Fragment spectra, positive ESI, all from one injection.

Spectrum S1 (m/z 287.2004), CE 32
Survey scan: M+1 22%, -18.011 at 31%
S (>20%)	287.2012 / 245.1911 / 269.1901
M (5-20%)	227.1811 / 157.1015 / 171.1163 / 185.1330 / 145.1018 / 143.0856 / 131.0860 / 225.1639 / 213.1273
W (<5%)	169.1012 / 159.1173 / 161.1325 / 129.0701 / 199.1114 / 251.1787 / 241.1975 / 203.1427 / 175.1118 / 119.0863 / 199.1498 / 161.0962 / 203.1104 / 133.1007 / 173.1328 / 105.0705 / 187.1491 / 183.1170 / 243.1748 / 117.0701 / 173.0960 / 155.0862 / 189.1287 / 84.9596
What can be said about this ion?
Composition C19H27O2+; not identified further. RT = 12.3 min.
Fragment ions: m/z 287.2012 precursor; m/z 269.1901 C19H25O+ (loss of H2O); m/z 251.1787 C19H23+ (loss of 2 H2O); m/z 245.1911 C17H25O+ (loss of C2H2O); m/z 243.1748 C17H23O+ (loss of C2H4O); m/z 225.1639 C17H21+ (loss of C2H6O2); m/z 213.1273 C15H17O+ (loss of C4H10O); m/z 203.1427 C14H19O+ (loss of C5H8O); m/z 199.1114 C14H15O+ (loss of C5H12O); m/z 187.1491 C14H19+; m/z 185.1330 C14H17+; m/z 183.1170 C14H15+; m/z 175.1118 C12H15O+; m/z 173.1328 C13H17+; m/z 173.0960 C12H13O+; m/z 171.1163 C13H15+; m/z 169.1012 C13H13+; m/z 161.1325 C12H17+; m/z 161.0962 C11H13O+; m/z 159.1173 C12H15+; m/z 157.1015 C12H13+; m/z 155.0862 C12H11+; m/z 145.1018 C11H13+; m/z 143.0856 C11H11+; m/z 133.1007 C10H13+; m/z 131.0860 C10H11+; m/z 129.0701 C10H9+; m/z 119.0863 C9H11+; m/z 117.0701 C9H9+; m/z 105.0705 C8H9+

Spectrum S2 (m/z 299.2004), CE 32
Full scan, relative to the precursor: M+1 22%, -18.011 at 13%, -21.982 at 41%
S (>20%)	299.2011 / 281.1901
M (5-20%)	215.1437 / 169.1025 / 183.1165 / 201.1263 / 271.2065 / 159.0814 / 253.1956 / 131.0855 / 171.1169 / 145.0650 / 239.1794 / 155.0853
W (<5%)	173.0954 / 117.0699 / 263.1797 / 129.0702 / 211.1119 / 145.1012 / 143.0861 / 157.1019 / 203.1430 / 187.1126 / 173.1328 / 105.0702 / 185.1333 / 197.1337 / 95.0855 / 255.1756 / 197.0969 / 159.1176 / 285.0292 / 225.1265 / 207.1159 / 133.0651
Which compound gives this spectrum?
Composition C20H27O2+; not identified further. Possibly formed in the source. RT = 12.3 min.
Fragment ions: m/z 299.2011 precursor; m/z 281.1901 C20H25O+ (loss of H2O); m/z 271.2065 C19H27O+ (loss of CO); m/z 263.1797 C20H23+ (loss of 2 H2O); m/z 253.1956 C19H25+ (loss of CH2O2); m/z 239.1794 C18H23+ (loss of C2H4O2); m/z 215.1437 C15H19O+ (loss of C5H8O); m/z 211.1119 C15H15O+ (loss of C5H12O); m/z 203.1430 C14H19O+ (loss of C6H8O); m/z 197.0969 C14H13O+; m/z 187.1126 C13H15O+; m/z 185.1333 C14H17+; m/z 183.1165 C14H15+; m/z 173.1328 C13H17+; m/z 173.0954 C12H13O+; m/z 171.1169 C13H15+; m/z 159.1176 C12H15+; m/z 159.0814 C11H11O+; m/z 157.1019 C12H13+; m/z 155.0853 C12H11+; m/z 145.1012 C11H13+; m/z 145.0650 C10H9O+; m/z 143.0861 C11H11+; m/z 133.0651 C9H9O+; m/z 131.0855 C10H11+; m/z 129.0702 C10H9+; m/z 117.0699 C9H9+; m/z 105.0702 C8H9+; m/z 95.0855 C7H11+

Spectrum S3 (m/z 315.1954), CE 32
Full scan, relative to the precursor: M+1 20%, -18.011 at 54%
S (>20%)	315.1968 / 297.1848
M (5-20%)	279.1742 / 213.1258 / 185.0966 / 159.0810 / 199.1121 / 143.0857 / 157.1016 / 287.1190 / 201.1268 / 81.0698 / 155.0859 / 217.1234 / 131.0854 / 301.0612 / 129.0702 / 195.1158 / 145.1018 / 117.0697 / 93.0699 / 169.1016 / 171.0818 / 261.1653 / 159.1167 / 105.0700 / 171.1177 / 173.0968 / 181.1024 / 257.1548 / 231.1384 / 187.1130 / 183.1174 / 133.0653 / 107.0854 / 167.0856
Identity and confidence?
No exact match. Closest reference: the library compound, CCCCC=CC=CC1=C(C=CCCCCC(=O)O)CCC1=O ([M+H]+ 317.2111), shifted by -2.0157 (-H2). So [M+H]+ of C20H26O3. The link is tentative. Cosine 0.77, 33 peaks. RT = 12.2 min.
Fragment ions: m/z 315.1968 precursor; m/z 297.1848 C20H25O2+ (loss of H2O); m/z 279.1742 C20H23O+ (loss of 2 H2O); m/z 201.1268 C14H17O+; m/z 199.1121 C14H15O+; m/z 185.0966 C13H13O+; m/z 183.1174 C14H15+; m/z 173.0968 C12H13O+; m/z 171.1177 C13H15+; m/z 169.1016 C13H13+; m/z 167.0856 C13H11+; m/z 159.0810 C11H11O+; m/z 157.1016 C12H13+; m/z 155.0859 C12H11+; m/z 145.1018 C11H13+; m/z 143.0857 C11H11+; m/z 133.0653 C9H9O+; m/z 131.0854 C10H11+; m/z 129.0702 C10H9+; m/z 117.0697 C9H9+; m/z 107.0854 C8H11+; m/z 105.0700 C8H9+; m/z 93.0699 C7H9+; m/z 81.0698 C6H9+

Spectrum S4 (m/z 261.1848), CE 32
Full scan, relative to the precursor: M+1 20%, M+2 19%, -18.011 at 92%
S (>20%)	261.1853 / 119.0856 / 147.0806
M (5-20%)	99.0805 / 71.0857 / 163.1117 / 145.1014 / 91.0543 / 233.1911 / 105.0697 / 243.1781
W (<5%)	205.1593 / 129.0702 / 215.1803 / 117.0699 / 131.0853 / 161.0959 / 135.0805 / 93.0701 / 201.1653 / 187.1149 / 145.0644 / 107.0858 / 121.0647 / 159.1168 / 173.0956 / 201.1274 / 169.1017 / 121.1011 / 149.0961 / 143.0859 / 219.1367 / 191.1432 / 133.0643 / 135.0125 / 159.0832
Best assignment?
Composition C17H25O2+; not identified further. RT = 12.2 min.
Fragment ions: m/z 261.1853 precursor; m/z 233.1911 C16H25O+ (loss of CO); m/z 215.1803 C16H23+ (loss of CH2O2); m/z 205.1593 C14H21O+ (loss of C3H4O); m/z 201.1274 C14H17O+ (loss of C3H8O); m/z 191.1432 C13H19O+ (loss of C4H6O); m/z 173.0956 C12H13O+ (loss of C5H12O); m/z 163.1117 C11H15O+ (loss of C6H10O); m/z 161.0959 C11H13O+; m/z 159.1168 C12H15+; m/z 149.0961 C10H13O+; m/z 147.0806 C10H11O+; m/z 145.1014 C11H13+; m/z 145.0644 C10H9O+; m/z 143.0859 C11H11+; m/z 135.0805 C9H11O+; m/z 133.0643 C9H9O+; m/z 131.0853 C10H11+; m/z 129.0702 C10H9+; m/z 121.1011 C9H13+; m/z 121.0647 C8H9O+; m/z 119.0856 C9H11+; m/z 117.0699 C9H9+; m/z 107.0858 C8H11+; m/z 105.0697 C8H9+; m/z 99.0805 C6H11O+; m/z 93.0701 C7H9+; m/z 91.0543 C7H7+; m/z 71.0857 C5H11+

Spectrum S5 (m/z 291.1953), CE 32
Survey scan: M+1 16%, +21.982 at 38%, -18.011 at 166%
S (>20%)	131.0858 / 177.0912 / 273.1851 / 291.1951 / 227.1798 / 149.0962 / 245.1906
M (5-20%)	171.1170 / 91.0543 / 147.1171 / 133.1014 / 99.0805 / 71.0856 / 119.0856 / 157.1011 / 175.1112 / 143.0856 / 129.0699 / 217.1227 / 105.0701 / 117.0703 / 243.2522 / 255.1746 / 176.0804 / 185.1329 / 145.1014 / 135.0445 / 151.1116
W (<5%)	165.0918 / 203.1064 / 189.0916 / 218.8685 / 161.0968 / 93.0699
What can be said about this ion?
Composition C18H27O3+; not identified further. RT = 12.3 min.
Fragment ions: m/z 291.1951 precursor; m/z 273.1851 C18H25O2+ (loss of H2O); m/z 255.1746 C18H23O+ (loss of 2 H2O); m/z 245.1906 C17H25O+ (loss of CH2O2); m/z 227.1798 C17H23+ (loss of CH2O2 + H2O); m/z 217.1227 C14H17O2+ (loss of C4H10O); m/z 203.1064 C13H15O2+ (loss of C5H12O); m/z 189.0916 C12H13O2+; m/z 185.1329 C14H17+; m/z 177.0912 C11H13O2+; m/z 175.1112 C12H15O+; m/z 171.1170 C13H15+; m/z 165.0918 C10H13O2+; m/z 161.0968 C11H13O+; m/z 157.1011 C12H13+; m/z 151.1116 C10H15O+; m/z 149.0962 C10H13O+; m/z 147.1171 C11H15+; m/z 145.1014 C11H13+; m/z 143.0856 C11H11+; m/z 135.0445 C8H7O2+; m/z 133.1014 C10H13+; m/z 131.0858 C10H11+; m/z 129.0699 C10H9+; m/z 119.0856 C9H11+; m/z 117.0703 C9H9+; m/z 105.0701 C8H9+; m/z 99.0805 C6H11O+; m/z 93.0699 C7H9+; m/z 91.0543 C7H7+; m/z 71.0856 C5H11+

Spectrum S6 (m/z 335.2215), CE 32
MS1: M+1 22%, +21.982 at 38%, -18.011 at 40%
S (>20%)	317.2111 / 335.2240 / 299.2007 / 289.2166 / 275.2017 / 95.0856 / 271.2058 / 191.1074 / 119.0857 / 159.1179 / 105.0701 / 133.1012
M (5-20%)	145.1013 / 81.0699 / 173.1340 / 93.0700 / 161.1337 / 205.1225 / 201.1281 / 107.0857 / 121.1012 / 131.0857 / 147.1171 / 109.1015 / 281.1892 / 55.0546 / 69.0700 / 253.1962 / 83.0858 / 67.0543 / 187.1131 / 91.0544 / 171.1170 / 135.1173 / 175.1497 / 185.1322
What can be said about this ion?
No annotation. RT = 12.3 min

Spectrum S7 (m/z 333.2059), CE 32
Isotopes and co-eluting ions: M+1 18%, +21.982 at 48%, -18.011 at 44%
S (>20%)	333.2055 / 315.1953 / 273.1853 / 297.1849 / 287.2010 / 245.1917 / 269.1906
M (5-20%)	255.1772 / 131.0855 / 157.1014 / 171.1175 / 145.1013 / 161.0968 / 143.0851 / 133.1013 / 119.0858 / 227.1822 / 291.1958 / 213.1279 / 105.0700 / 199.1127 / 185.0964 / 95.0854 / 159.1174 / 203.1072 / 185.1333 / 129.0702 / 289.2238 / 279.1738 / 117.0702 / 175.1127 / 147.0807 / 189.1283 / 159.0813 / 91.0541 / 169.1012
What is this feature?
Composition C20H29O4+; not identified further. RT = 12.3 min.
Fragment ions: m/z 333.2055 precursor; m/z 315.1953 C20H27O3+ (loss of H2O); m/z 297.1849 C20H25O2+ (loss of 2 H2O); m/z 291.1958 C18H27O3+ (loss of C2H2O); m/z 287.2010 C19H27O2+ (loss of CH2O2); m/z 279.1738 C20H23O+ (loss of 3 H2O); m/z 273.1853 C18H25O2+ (loss of C2H4O2); m/z 269.1906 C19H25O+ (loss of CH2O2 + H2O); m/z 213.1279 C15H17O+; m/z 203.1072 C13H15O2+; m/z 199.1127 C14H15O+; m/z 189.1283 C13H17O+; m/z 185.1333 C14H17+; m/z 185.0964 C13H13O+; m/z 175.1127 C12H15O+; m/z 171.1175 C13H15+; m/z 169.1012 C13H13+; m/z 161.0968 C11H13O+; m/z 159.1174 C12H15+; m/z 159.0813 C11H11O+; m/z 157.1014 C12H13+; m/z 147.0807 C10H11O+; m/z 145.1013 C11H13+; m/z 143.0851 C11H11+; m/z 133.1013 C10H13+; m/z 131.0855 C10H11+; m/z 129.0702 C10H9+; m/z 119.0858 C9H11+; m/z 117.0702 C9H9+; m/z 105.0700 C8H9+; m/z 95.0854 C7H11+; m/z 91.0541 C7H7+

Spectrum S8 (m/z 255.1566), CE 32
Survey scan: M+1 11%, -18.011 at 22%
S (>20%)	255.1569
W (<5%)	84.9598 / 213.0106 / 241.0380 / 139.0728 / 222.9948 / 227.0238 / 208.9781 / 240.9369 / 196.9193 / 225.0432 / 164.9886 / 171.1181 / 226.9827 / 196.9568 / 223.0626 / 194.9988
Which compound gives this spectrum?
Unassigned. RT = 12.3 min

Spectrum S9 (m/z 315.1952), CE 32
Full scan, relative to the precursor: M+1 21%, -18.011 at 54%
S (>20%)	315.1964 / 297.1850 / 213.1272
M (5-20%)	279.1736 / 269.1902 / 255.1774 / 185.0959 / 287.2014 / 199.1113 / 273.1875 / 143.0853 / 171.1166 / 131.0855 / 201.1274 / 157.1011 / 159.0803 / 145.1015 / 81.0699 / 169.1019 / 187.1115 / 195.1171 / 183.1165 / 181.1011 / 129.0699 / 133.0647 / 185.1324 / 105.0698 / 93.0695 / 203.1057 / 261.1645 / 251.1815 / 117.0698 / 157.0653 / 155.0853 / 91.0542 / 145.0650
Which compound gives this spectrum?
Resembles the [M+H-2H2O]+ spectrum of Prostaglandin E2 (CCCCCC(O)C=CC1C(O)CC(=O)C1CC=CCCCC(=O)O, m/z 317.2111); the precursor differs by -H2. Ion formula C20H27O3+. The formula is firmer than the structure. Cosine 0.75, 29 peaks. Co-elutes with S7, which gives this ion as a fragment: possibly formed in the source. RT = 12.3 min.
Fragment ions: m/z 315.1964 precursor; m/z 297.1850 C20H25O2+ (loss of H2O); m/z 279.1736 C20H23O+ (loss of 2 H2O); m/z 269.1902 C19H25O+ (loss of CH2O2); m/z 213.1272 C15H17O+; m/z 201.1274 C14H17O+; m/z 199.1113 C14H15O+; m/z 187.1115 C13H15O+; m/z 185.1324 C14H17+; m/z 185.0959 C13H13O+; m/z 183.1165 C14H15+; m/z 181.1011 C14H13+; m/z 169.1019 C13H13+; m/z 159.0803 C11H11O+; m/z 157.1011 C12H13+; m/z 157.0653 C11H9O+; m/z 155.0853 C12H11+; m/z 145.1015 C11H13+; m/z 145.0650 C10H9O+; m/z 143.0853 C11H11+; m/z 133.0647 C9H9O+; m/z 131.0855 C10H11+; m/z 129.0699 C10H9+; m/z 117.0698 C9H9+; m/z 105.0698 C8H9+; m/z 93.0695 C7H9+; m/z 91.0542 C7H7+; m/z 81.0699 C6H9+

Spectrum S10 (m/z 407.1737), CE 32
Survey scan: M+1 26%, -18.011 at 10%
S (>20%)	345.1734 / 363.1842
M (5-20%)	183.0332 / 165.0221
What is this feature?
No confident match or formula. RT = 12.3 min

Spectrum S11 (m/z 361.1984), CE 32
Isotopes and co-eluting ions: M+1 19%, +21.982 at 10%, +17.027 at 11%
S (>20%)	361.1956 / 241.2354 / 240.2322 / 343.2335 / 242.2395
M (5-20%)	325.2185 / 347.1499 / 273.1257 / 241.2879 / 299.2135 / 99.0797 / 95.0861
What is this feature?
Unknown. RT = 12.3 min

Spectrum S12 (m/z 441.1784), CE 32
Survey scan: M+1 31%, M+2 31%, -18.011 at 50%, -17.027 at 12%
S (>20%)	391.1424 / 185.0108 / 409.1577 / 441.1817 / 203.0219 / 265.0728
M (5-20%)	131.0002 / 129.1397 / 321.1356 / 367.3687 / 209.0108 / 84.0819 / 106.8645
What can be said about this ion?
Not annotated. RT = 12.2 min

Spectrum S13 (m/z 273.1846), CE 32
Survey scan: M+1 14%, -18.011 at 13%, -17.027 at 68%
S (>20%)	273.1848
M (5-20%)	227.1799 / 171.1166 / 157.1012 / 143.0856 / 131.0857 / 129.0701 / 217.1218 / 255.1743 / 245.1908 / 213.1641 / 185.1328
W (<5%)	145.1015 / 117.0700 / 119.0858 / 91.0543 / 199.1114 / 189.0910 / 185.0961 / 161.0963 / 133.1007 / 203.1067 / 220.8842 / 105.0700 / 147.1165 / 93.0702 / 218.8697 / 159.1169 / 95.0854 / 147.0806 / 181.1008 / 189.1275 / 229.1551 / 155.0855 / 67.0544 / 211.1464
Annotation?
Composition C18H25O2+; not identified further. RT = 12.3 min.
Fragment ions: m/z 273.1848 precursor; m/z 255.1743 C18H23O+ (loss of H2O); m/z 245.1908 C17H25O+ (loss of CO); m/z 227.1799 C17H23+ (loss of CH2O2); m/z 217.1218 C14H17O2+ (loss of C4H8); m/z 213.1641 C16H21+ (loss of C2H4O2); m/z 203.1067 C13H15O2+ (loss of C5H10); m/z 199.1114 C14H15O+ (loss of C4H10O); m/z 189.1275 C13H17O+ (loss of C5H8O); m/z 189.0910 C12H13O2+ (loss of C6H12); m/z 185.1328 C14H17+ (loss of C4H8O2); m/z 185.0961 C13H13O+ (loss of C5H12O); m/z 171.1166 C13H15+; m/z 161.0963 C11H13O+; m/z 159.1169 C12H15+; m/z 157.1012 C12H13+; m/z 155.0855 C12H11+; m/z 147.1165 C11H15+; m/z 147.0806 C10H11O+; m/z 145.1015 C11H13+; m/z 143.0856 C11H11+; m/z 133.1007 C10H13+; m/z 131.0857 C10H11+; m/z 129.0701 C10H9+; m/z 119.0858 C9H11+; m/z 117.0700 C9H9+; m/z 105.0700 C8H9+; m/z 95.0854 C7H11+; m/z 93.0702 C7H9+; m/z 91.0543 C7H7+; m/z 67.0544 C5H7+

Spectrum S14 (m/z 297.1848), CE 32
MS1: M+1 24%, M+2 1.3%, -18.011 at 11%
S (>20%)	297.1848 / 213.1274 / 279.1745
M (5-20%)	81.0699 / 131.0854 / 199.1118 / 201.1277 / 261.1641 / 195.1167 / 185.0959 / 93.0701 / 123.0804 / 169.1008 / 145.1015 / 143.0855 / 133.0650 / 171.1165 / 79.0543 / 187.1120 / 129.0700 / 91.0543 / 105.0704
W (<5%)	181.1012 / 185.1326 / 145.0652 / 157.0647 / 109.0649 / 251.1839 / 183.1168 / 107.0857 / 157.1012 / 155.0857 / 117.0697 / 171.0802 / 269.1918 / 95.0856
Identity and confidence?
Composition C20H25O2+; not identified further. RT = 12.3 min.
Fragment ions: m/z 297.1848 precursor; m/z 279.1745 C20H23O+ (loss of H2O); m/z 261.1641 C20H21+ (loss of 2 H2O); m/z 213.1274 C15H17O+ (loss of C5H8O); m/z 201.1277 C14H17O+ (loss of C6H8O); m/z 199.1118 C14H15O+ (loss of C6H10O); m/z 195.1167 C15H15+; m/z 187.1120 C13H15O+; m/z 185.1326 C14H17+; m/z 185.0959 C13H13O+; m/z 183.1168 C14H15+; m/z 181.1012 C14H13+; m/z 171.1165 C13H15+; m/z 171.0802 C12H11O+; m/z 169.1008 C13H13+; m/z 157.1012 C12H13+; m/z 157.0647 C11H9O+; m/z 155.0857 C12H11+; m/z 145.1015 C11H13+; m/z 145.0652 C10H9O+; m/z 143.0855 C11H11+; m/z 133.0650 C9H9O+; m/z 131.0854 C10H11+; m/z 129.0700 C10H9+; m/z 123.0804 C8H11O+; m/z 117.0697 C9H9+; m/z 109.0649 C7H9O+; m/z 107.0857 C8H11+; m/z 105.0704 C8H9+; m/z 95.0856 C7H11+; m/z 93.0701 C7H9+; m/z 91.0543 C7H7+; m/z 81.0699 C6H9+; m/z 79.0543 C6H7+

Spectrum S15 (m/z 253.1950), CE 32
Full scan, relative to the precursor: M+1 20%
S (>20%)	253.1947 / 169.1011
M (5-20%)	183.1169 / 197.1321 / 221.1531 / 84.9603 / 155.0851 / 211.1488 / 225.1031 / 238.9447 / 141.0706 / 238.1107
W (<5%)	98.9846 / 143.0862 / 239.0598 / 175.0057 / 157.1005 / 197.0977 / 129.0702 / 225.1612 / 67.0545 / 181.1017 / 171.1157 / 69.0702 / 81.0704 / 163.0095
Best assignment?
Composition C19H25+; not identified further. RT = 12.2 min.
Fragment ions: m/z 253.1947 precursor; m/z 211.1488 C16H19+ (loss of C3H6); m/z 197.1321 C15H17+ (loss of C4H8); m/z 183.1169 C14H15+ (loss of C5H10); m/z 181.1017 C14H13+ (loss of C5H12); m/z 169.1011 C13H13+ (loss of C6H12); m/z 157.1005 C12H13+ (loss of C7H12); m/z 155.0851 C12H11+ (loss of C7H14); m/z 143.0862 C11H11+; m/z 141.0706 C11H9+; m/z 129.0702 C10H9+; m/z 81.0704 C6H9+; m/z 69.0702 C5H9+; m/z 67.0545 C5H7+

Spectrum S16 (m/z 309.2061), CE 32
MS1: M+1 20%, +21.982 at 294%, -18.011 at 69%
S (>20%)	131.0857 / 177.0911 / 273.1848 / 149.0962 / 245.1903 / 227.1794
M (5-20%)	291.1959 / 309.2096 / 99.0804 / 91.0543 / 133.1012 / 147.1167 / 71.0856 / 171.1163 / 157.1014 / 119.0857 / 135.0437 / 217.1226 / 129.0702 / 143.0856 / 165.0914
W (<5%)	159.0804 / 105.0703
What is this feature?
Composition C18H29O4+; not identified further. RT = 12.3 min.
Fragment ions: m/z 309.2096 precursor; m/z 291.1959 C18H27O3+ (loss of H2O); m/z 273.1848 C18H25O2+ (loss of 2 H2O); m/z 245.1903 C17H25O+ (loss of CH2O2 + H2O); m/z 227.1794 C17H23+ (loss of CH6O4); m/z 177.0911 C11H13O2+; m/z 165.0914 C10H13O2+; m/z 159.0804 C11H11O+; m/z 157.1014 C12H13+; m/z 149.0962 C10H13O+; m/z 147.1167 C11H15+; m/z 143.0856 C11H11+; m/z 135.0437 C8H7O2+; m/z 133.1012 C10H13+; m/z 131.0857 C10H11+; m/z 129.0702 C10H9+; m/z 119.0857 C9H11+; m/z 105.0703 C8H9+; m/z 99.0804 C6H11O+; m/z 91.0543 C7H7+; m/z 71.0856 C5H11+

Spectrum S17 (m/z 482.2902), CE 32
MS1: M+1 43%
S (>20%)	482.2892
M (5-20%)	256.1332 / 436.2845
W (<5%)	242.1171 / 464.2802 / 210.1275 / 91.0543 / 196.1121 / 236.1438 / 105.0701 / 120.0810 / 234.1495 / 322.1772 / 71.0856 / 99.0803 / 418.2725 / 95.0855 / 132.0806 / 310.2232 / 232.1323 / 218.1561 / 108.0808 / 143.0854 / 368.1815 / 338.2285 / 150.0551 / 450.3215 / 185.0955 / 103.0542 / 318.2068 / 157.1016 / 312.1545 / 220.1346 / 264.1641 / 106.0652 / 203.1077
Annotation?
Composition C29H40NO5+; not identified further. RT = 12.3 min.
Fragment ions: m/z 482.2892 precursor; m/z 464.2802 C29H38NO4+ (loss of H2O); m/z 436.2845 C28H38NO3+ (loss of CH2O2); m/z 322.1772 C18H26O5+•; m/z 318.2068 C19H28NO3+; m/z 256.1332 C16H18NO2+; m/z 242.1171 C15H16NO2+; m/z 236.1438 C17H18N+; m/z 234.1495 C14H20NO2+; m/z 210.1275 C15H16N+; m/z 203.1077 C13H15O2+; m/z 196.1121 C14H14N+; m/z 185.0955 C13H13O+; m/z 157.1016 C12H13+; m/z 150.0551 C8H8NO2+; m/z 143.0854 C11H11+; m/z 132.0806 C9H10N+; m/z 120.0810 C8H10N+; m/z 108.0808 C7H10N+; m/z 106.0652 C7H8N+; m/z 105.0701 C8H9+; m/z 103.0542 C8H7+; m/z 99.0803 C6H11O+; m/z 95.0855 C7H11+; m/z 91.0543 C7H7+; m/z 71.0856 C5H11+

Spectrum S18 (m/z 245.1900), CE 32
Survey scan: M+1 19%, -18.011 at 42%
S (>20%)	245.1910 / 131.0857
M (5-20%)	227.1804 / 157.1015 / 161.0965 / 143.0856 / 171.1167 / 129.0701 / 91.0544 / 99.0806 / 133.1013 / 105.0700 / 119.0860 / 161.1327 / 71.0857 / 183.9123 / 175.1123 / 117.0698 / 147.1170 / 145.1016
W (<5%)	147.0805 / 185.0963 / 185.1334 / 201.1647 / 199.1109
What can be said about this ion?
Composition C17H25O+; not identified further. RT = 12.3 min.
Fragment ions: m/z 245.1910 precursor; m/z 227.1804 C17H23+ (loss of H2O); m/z 201.1647 C15H21+ (loss of C2H4O); m/z 185.1334 C14H17+ (loss of C3H8O); m/z 175.1123 C12H15O+ (loss of C5H10); m/z 171.1167 C13H15+ (loss of C4H10O); m/z 161.1327 C12H17+ (loss of C5H8O); m/z 161.0965 C11H13O+ (loss of C6H12); m/z 157.1015 C12H13+ (loss of C5H12O); m/z 147.1170 C11H15+ (loss of C6H10O); m/z 147.0805 C10H11O+ (loss of C7H14); m/z 145.1016 C11H13+; m/z 143.0856 C11H11+; m/z 133.1013 C10H13+; m/z 131.0857 C10H11+; m/z 129.0701 C10H9+; m/z 119.0860 C9H11+; m/z 117.0698 C9H9+; m/z 105.0700 C8H9+; m/z 99.0806 C6H11O+; m/z 91.0544 C7H7+; m/z 71.0857 C5H11+

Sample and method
Organism or sample type: Homo sapiens
Instrument: Thermo Q Exactive HF-X Orbitrap
Birth outcome: Not-live birth
Material: seminal plasma
Clinical group: low semen quality
Sample metadata: chromatography: Reversed phase; Acquity UPLC HSS T3 C18 (100 x 2.1mm, 1.8um); seminal quality: LSQ
Title: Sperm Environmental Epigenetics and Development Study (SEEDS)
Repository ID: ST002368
